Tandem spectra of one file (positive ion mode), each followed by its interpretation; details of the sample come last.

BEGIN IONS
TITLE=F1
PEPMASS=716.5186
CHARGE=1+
55.0547 2
57.0703 2
58.0655 4
67.0546 4 C5H7+
69.0702 6 C5H9+
81.0701 7 C6H9+
83.0858 6 C6H11+
86.0966 5 C5H12N+
95.0856 7 C7H11+
97.1013 4 C7H13+
104.1068 2
107.0855 1
109.1011 4
111.1165 3
121.1008 5 C9H13+
123.1165 2
124.9995 2
135.1162 5 C10H15+
137.0682 2
137.1319 2
149.1319 2
163.1478 1
168.0777 2
184.0727 100 C5H15NO4P+
237.2207 3
265.2515 1
561.4860 11 C36H65O4+
575.5009 16 C37H67O4+
END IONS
Ion formula C39H75NO8P+; adduct and structure open. Class: Glycerophospholipids. Retention time: 23.8 min.

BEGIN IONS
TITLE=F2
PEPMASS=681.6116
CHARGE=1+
57.0703 1
70.0655 36 C4H8N+
83.0858 2
95.0858 1
97.1014 3
109.1013 1
115.0864 100 C5H11N2O+
116.0704 7 C5H10NO2+
133.0968 2
141.0653 1
159.0763 3
265.2517 4
333.3257 2
361.3196 12 C23H41N2O+
379.3295 20
380.3128 11
397.3407 12 C23H45N2O3+
399.3568 4 C23H47N2O3+
415.3510 3
495.2617 3
496.2676 7
552.3287 4
END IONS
Ion C41H81N2O5+, likely [M+H]+ of C41H80N2O5; structure open. Class: Carboxylic acids and derivatives. Retention time: 23.8 min.
Chance of each structure for C41H80N2O5 [M+H]+: CCCCCCCCCCCCCCCCCC(=O)OC(CCCCCCCCCCCCCCC)CC(=O)NC(CCCN)C(=O)O (43%); CCCCCCCCCCCCCCCCCC(=O)OC(CCCCCCCCC)CCCCCCCC(=O)NC(CCCN)C(=O)O (6%); not listed (51%)

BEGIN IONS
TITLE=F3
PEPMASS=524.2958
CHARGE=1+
55.0596 4
57.0705 9 C4H9+
69.0703 5 C5H9+
71.0858 8 C5H11+
81.0701 7 C6H9+
83.0856 8 C6H11+
85.0286 48 C4H5O2+
85.1012 14 C6H13+
89.0599 5 C4H9O2+
95.0856 20 C7H11+
97.1008 6 C7H13+
109.1010 16 C8H13+
123.1166 7 C9H15+
125.9698 3
184.0723 9 C5H15NO4P+
245.0362 4 C13H10O3P+
268.9777 4
381.3887 5
383.2774 100 C22H39O5+
383.8066 4
395.7174 5
422.2689 15
524.2982 30 C24H47NO9P+ precursor
END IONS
Ion formula C24H47NO9P+; adduct and structure open. Class: Glycerophospholipids. Retention time: 23.8 min.

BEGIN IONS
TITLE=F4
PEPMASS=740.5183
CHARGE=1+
67.0546 4 C5H7+
69.0702 2
74.0967 1
79.0544 2
81.0700 9 C6H9+
83.0854 4
86.0964 4 C5H12N+
93.0704 2
95.0856 14 C7H11+
97.0648 2
97.1009 5 C7H13+
105.0698 1
107.0854 2
109.1013 7 C8H13+
111.1169 1
119.0848 2
121.1008 4 C9H13+
123.1165 5 C9H15+
129.0544 2
133.1010 4
135.1157 2
137.1321 1
149.1319 1
161.1319 4
163.1470 2
168.0779 6 C5H15NO3P+
175.1475 2
179.1788 2
184.0727 100 C5H15NO4P+
189.1638 1
245.2258 7 C18H29+
306.2778 2
337.2724 16 C21H37O3+
527.4658 1
599.5006 10 C39H67O4+
619.8231 1
END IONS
Ion formula C41H75NO8P+; adduct and structure open. Class: Glycerophospholipids. Retention time: 23.9 min.

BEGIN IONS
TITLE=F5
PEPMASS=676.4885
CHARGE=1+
55.0547 6 C4H7+
57.0704 20 C4H9+
58.0657 29 C3H8N+
67.0546 13 C5H7+
69.0703 22 C5H9+
71.0859 14 C5H11+
81.0701 32 C6H9+
83.0857 27 C6H11+
85.1014 10 C6H13+
93.0699 4 C7H9+
95.0856 37 C7H11+
97.0649 6 C6H9O+
97.1012 25 C7H13+
107.0854 6 C8H11+
109.1011 26 C8H13+
111.1167 16 C8H15+
115.0864 7
121.1009 15 C9H13+
123.1165 22 C9H15+
125.1320 6 C9H17+
135.1163 15 C10H15+
137.1320 11 C10H17+
149.1318 11 C11H17+
151.1473 6 C11H19+
163.1477 3
184.0726 38 C5H15NO4P+
205.1940 5 C15H25+
207.2105 3
219.2101 3
225.2206 3
237.2199 9 C16H29O+
280.2621 5 C18H34NO+
299.2576 5 C18H35O3+
521.4547 100 C33H61O4+
535.4700 72 C34H63O4+
676.4893 3 C36H71NO8P+ precursor
END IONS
Ion formula C36H71NO8P+; adduct and structure open. Class: Glycerophospholipids. Retention time: 23.9 min.

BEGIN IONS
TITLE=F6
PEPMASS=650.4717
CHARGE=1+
55.0548 1
57.0704 21 C4H9+
67.0546 6 C5H7+
69.0703 12 C5H9+
71.0859 20 C5H11+
81.0702 18 C6H9+
83.0857 13 C6H11+
85.1014 12 C6H13+
86.0966 3
95.0856 30 C7H11+
97.1012 14 C7H13+
109.1010 18 C8H13+
111.1167 13 C8H15+
123.1166 12 C9H15+
125.1322 4 C9H17+
137.0680 3
137.1320 8 C10H17+
151.1477 4
184.0727 86 C5H15NO4P+
207.2093 2
211.2047 15 C14H27O+
225.2202 2
254.2474 3
268.2629 5 C17H34NO+
285.2407 4
299.2564 3
509.4545 100 C32H61O4+
END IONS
Ion formula C34H69NO8P+; adduct and structure open. Class: Glycerophospholipids. Retention time: 23.9 min.

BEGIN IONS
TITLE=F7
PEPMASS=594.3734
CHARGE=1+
57.0704 5 C4H9+
58.0655 2
60.0813 2
67.0546 12 C5H7+
69.0702 5 C5H9+
71.0859 7 C5H11+
81.0701 8 C6H9+
83.0856 8 C6H11+
85.1014 2
86.0966 3
95.0858 11 C7H11+
97.1014 2
109.1011 40 C8H13+
111.1167 5 C8H15+
119.0851 2
123.1164 3
124.9989 1
137.0957 3
137.1316 1
137.9775 1
155.1058 12 C9H15O2+
155.8888 1
173.1166 22 C9H17O3+
180.1382 3
184.0726 100 C5H15NO4P+
185.0767 2
187.0726 1
198.1480 5 C11H20NO2+
225.2215 2
229.1437 6 C12H21O4+
299.2571 3
352.1507 3
390.7932 1
439.3388 8
453.3556 92 C27H49O5+
564.4608 1
END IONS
Ion formula C29H57NO9P+; adduct and structure open. Class: Glycerophospholipids. Retention time: 23.9 min.

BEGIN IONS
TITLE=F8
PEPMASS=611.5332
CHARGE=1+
70.0655 33 C4H8N+
81.0701 2
83.0857 3
84.0811 5 C5H10N+
91.0576 1
95.0857 3
97.1012 1
115.0864 100 C5H11N2O+
116.0705 6 C5H10NO2+
129.0655 1
129.1015 4 C6H13N2O+
130.0495 4
133.0967 2 C5H13N2O2+
141.0655 2 C6H9N2O2+
159.0758 2 C6H11N2O3+
237.2208 5 C16H29O+
305.2936 1
333.2882 11 C21H37N2O+
351.2986 22 C21H39N2O2+
352.2831 11 C21H38NO3+
357.3088 5
369.3094 13 C21H41N2O3+
387.3207 2
499.3319 1
555.3914 3
611.5298 2 C36H71N2O5+ precursor
END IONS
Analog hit: a known compound | CCCCCCCCCCCCCCC(=O)OC(CCCCCCC)CCCCCCC(=O)NC(CCCN)C(=O)O | [M+H]+ | delta +14.0157 | +CH2. So [M+H]+ of C36H70N2O5. Reads as one more CH2 (methylated form or homolog). The scaffold is a hypothesis. Retention time: 23.9 min.

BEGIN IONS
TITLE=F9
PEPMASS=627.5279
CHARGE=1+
70.0655 19 C4H8N+
83.0856 1
97.0761 1
115.0864 100 C5H11N2O+
116.0704 8 C5H10NO2+
133.0966 4 C5H13N2O2+
141.0652 2
159.0759 4
237.2204 3
305.2950 2
309.2878 1
333.2885 8 C21H37N2O+
351.2990 19 C21H39N2O2+
352.2829 12 C21H38NO3+
369.3095 9 C21H41N2O3+
627.5270 2 C36H71N2O6+ precursor
END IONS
Ion C36H71N2O6+, likely [M+H]+ of C36H70N2O6; structure open. Class: Carboxylic acids and derivatives. Retention time: 23.9 min.

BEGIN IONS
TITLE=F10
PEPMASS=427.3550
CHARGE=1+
57.0704 5 C4H9+
69.0704 3 C5H9+
71.0858 3 C5H11+
81.0698 4 C6H9+
83.0859 3 C6H11+
95.0854 8 C7H11+
109.1010 3 C8H13+
119.0852 2 C9H11+
121.0644 3 C8H9O+
121.1009 9 C9H13+
123.1171 4 C9H15+
133.1009 4 C10H13+
149.0952 4 C10H13O+
159.0798 3 C11H11O+
161.0947 3
172.8069 2
175.1117 3 C12H15O+
213.1628 2
229.1581 4 C16H21O+
243.1732 13 C17H23O+
252.2297 2
255.1719 3
261.1841 10 C17H25O2+
273.1842 13 C18H25O2+
273.2202 51 C19H29O+
287.1974 2
287.2368 3 C20H31O+
315.2312 19 C21H31O2+
327.3057 3
335.7240 3
344.3109 2
381.3504 5 C28H45+ (CH2O2 lost)
391.3338 8 C29H43+ (2 H2O lost)
409.3451 29 C29H45O+ (H2O lost)
427.3548 100 C29H47O2+ precursor
END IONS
Ion formula C29H47O2+; adduct and structure open. Retention time: 24.0 min.

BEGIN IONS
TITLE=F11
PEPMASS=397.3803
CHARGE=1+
57.0704 14 C4H9+
69.0702 14 C5H9+
71.0858 12 C5H11+
81.0701 27 C6H9+
83.0857 22 C6H11+
95.0856 39 C7H11+
97.1012 19 C7H13+
107.0855 11 C8H11+
109.1011 27 C8H13+
111.1168 14 C8H15+
119.0852 11 C9H11+
121.1010 16 C9H13+
123.1165 31 C9H15+
133.1008 11 C10H13+
135.1163 31 C10H15+
137.1319 35 C10H17+
147.1161 14 C11H15+
149.1319 23 C11H17+
161.1319 12 C12H17+
163.1474 11 C12H19+
175.1474 15 C13H19+
177.1630 10 C13H21+
189.1629 21 C14H21+
203.1788 10 C15H23+
217.1944 15 C16H25+
229.1940 11 C17H25+
231.2099 24 C17H27+
243.2098 37 C18H27+
245.2256 16 C18H29+
247.2410 13 C18H31+
257.2252 12 C19H29+
259.2409 17 C19H31+
271.2408 13 C20H31+
273.2563 11 C20H33+
285.2562 17 C21H33+
397.3813 100 C29H49+ precursor
END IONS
Ion formula C29H49+; adduct and structure open. Class: Steroids and steroid derivatives. Retention time: 24.0 min.

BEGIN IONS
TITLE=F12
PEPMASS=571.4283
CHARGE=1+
57.0702 1
70.0655 17 C4H8N+
89.0599 2
115.0864 100 C5H11N2O+
116.0705 7 C5H10NO2+
133.0969 3
141.0654 1
159.0758 5 C6H11N2O3+
277.1871 5
295.1995 10
296.1848 4
313.2102 5
347.3047 7 C22H39N2O+
365.3154 17 C22H41N2O2+
366.2991 9 C22H40NO3+
383.3242 6
553.4180 4 C31H57N2O6+ (H2O lost)
571.4263 6 C31H59N2O7+ precursor
END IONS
Ion C31H59N2O7+, likely [M+H]+ of C31H58N2O7; structure open. Class: Carboxylic acids and derivatives. Retention time: 24.0 min.

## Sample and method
Organism or sample type: Erythrobacter vulgaris
Acquired on: Q Exactive Plus
Preparation in this study: Bacterial metabolite extracts analysed on a Q Exactive Plus LC-MS/MS.
This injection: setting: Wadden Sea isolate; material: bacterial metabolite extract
Project: microbeMASST submission MPI Bremen
